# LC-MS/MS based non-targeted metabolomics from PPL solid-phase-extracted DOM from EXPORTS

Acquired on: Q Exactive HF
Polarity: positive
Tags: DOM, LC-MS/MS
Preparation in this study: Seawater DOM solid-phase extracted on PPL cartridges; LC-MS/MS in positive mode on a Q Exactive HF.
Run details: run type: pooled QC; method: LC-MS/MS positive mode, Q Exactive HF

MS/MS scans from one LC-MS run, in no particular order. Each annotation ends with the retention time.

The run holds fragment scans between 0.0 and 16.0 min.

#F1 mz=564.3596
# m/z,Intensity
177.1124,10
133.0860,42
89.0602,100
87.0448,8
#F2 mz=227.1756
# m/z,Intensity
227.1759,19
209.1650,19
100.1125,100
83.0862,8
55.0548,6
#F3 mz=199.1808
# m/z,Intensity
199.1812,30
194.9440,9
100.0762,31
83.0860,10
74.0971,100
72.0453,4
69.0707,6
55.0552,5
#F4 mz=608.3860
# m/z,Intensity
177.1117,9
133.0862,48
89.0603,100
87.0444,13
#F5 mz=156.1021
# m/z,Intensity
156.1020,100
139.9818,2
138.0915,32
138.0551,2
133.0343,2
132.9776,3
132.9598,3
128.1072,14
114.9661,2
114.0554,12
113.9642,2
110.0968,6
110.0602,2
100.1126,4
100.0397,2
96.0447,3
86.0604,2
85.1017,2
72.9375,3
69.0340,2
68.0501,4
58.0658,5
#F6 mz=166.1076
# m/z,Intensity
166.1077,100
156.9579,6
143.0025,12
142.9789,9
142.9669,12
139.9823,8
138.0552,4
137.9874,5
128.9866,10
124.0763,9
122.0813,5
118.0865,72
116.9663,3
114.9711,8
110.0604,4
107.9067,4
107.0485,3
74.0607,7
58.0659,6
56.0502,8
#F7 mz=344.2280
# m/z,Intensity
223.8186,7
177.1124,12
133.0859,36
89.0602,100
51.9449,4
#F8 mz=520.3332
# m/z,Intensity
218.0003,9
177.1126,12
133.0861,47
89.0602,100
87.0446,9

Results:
F1 (564.3596): Tentative: dodecaethylene glycol (C24H50O13, [M+NH4]+), OCCOCCOCCOCCOCCOCCOCCOCCOCCOCCOCCOCCO, or a close isomer. Belongs to Organic oxygen compounds > Organooxygen compounds. Observed at 3.7 min.
Fragment ions: 177.1124 C8H17O4+ | 133.0860 C6H13O3+ | 89.0602 C4H9O2+ | 87.0448 C4H7O2+
F2 (227.1756): The ion is C12H23N2O2+. Confidence 1.00. Observed at 0.9 min.
Fragment ions: 227.1759 C12H23N2O2+ (precursor) | 209.1650 C12H21N2O+ (H2O lost) | 100.1125 C6H14N+ | 83.0862 C6H11+ | 55.0548 C4H7+
F3 (199.1808): Likely formula C11H22N2O ([M+H]+, ion C11H23N2O+). Class: Organic carbonic acids and derivatives. Confidence 0.94. Observed at 0.6 min.
Fragment ions: 199.1812 C11H23N2O+ (precursor) | 100.0762 C5H10NO+ (C6H13N lost) | 83.0860 C6H11+ | 74.0971 C4H12N+ | 72.0453 C3H6NO+ | 69.0707 C5H9+ | 55.0552 C4H7+
Structure candidates for C11H22N2O [M+H]+, most likely first: 3-cyclohexyl-1,1-diethylurea, CCN(CC)C(=O)NC1CCCCC1: 20% | not listed: 80%
F4 (608.3860): C26H54O14, seen as [M+NH4]+; assigned to HO-PEG13-OH, OCCOCCOCCOCCOCCOCCOCCOCCOCCOCCOCCOCCOCCO. Class: Organooxygen compounds. Confidence 0.97. Observed at 3.9 min.
Fragment ions: 177.1117 C8H17O4+ | 133.0862 C6H13O3+ | 89.0603 C4H9O2+ | 87.0444 C4H7O2+
Structure candidates for C26H54O14 [M+NH4]+, most likely first: HO-PEG13-OH, OCCOCCOCCOCCOCCOCCOCCOCCOCCOCCOCCOCCOCCO: 97% | not listed: 3%
F5 (156.1021): Likely formula C8H13NO2 ([M+H]+, ion C8H14NO2+). Observed at 0.6 min.
Fragment ions: 156.1020 C8H14NO2+ (precursor) | 138.0915 C8H12NO+ (H2O lost) | 128.1072 C7H14NO+ (CO lost) | 114.0554 C5H8NO2+ (C3H6 lost) | 110.0968 C7H12N+ (CH2O2 lost) | 110.0602 C6H8NO+ (C2H6O lost) | 100.1126 C6H14N+ (C2O2 lost) | 100.0397 C4H6NO2+ (C4H8 lost) | 96.0447 C5H6NO+ (C3H8O lost) | 86.0604 C4H8NO+ (C4H6O lost) | 85.1017 C6H13+ (C2HNO2 lost) | 69.0340 C4H5O+ (C4H9NO lost) | 68.0501 C4H6N+ (C4H8O2 lost) | 58.0658 C3H8N+ (C5H6O2 lost)
F6 (166.1076): The ion is C6H16NO4+. Observed at 0.8 min.
Fragment ions: 166.1077 C6H16NO4+ (precursor) | 122.0813 C4H12NO3+ (C2H4O lost) | 118.0865 C5H12NO2+ (CH4O2 lost) | 74.0607 C3H8NO+ (C3H8O3 lost) | 58.0659 C3H8N+ | 56.0502 C3H6N+
Structure candidates for C6H15NO4 [M+H]+, most likely first: 2-hydroxy-N,N-bis(2-hydroxyethyl)ethanamine oxide, [O-][N+](CCO)(CCO)CCO: 45% | not listed: 55%
F7 (344.2280): C14H30O8, seen as [M+NH4]+; assigned to heptaethylene glycol, OCCOCCOCCOCCOCCOCCOCCO. Class: Organooxygen compounds. Confidence 0.93. Observed at 2.3 min.
Fragment ions: 177.1124 C8H17O4+ | 133.0859 C6H13O3+ | 89.0602 C4H9O2+
Structure candidates for C14H30O8 [M+NH4]+, most likely first: heptaethylene glycol, OCCOCCOCCOCCOCCOCCOCCO: 93% | not listed: 7%
F8 (520.3332): Level 3: C22H46O12 | [M+NH4]+ | undecaethylene glycol or isomer | OCCOCCOCCOCCOCCOCCOCCOCCOCCOCCOCCO. Observed at 3.6 min.
Fragment ions: 177.1126 C8H17O4+ | 133.0861 C6H13O3+ | 89.0602 C4H9O2+ | 87.0446 C4H7O2+
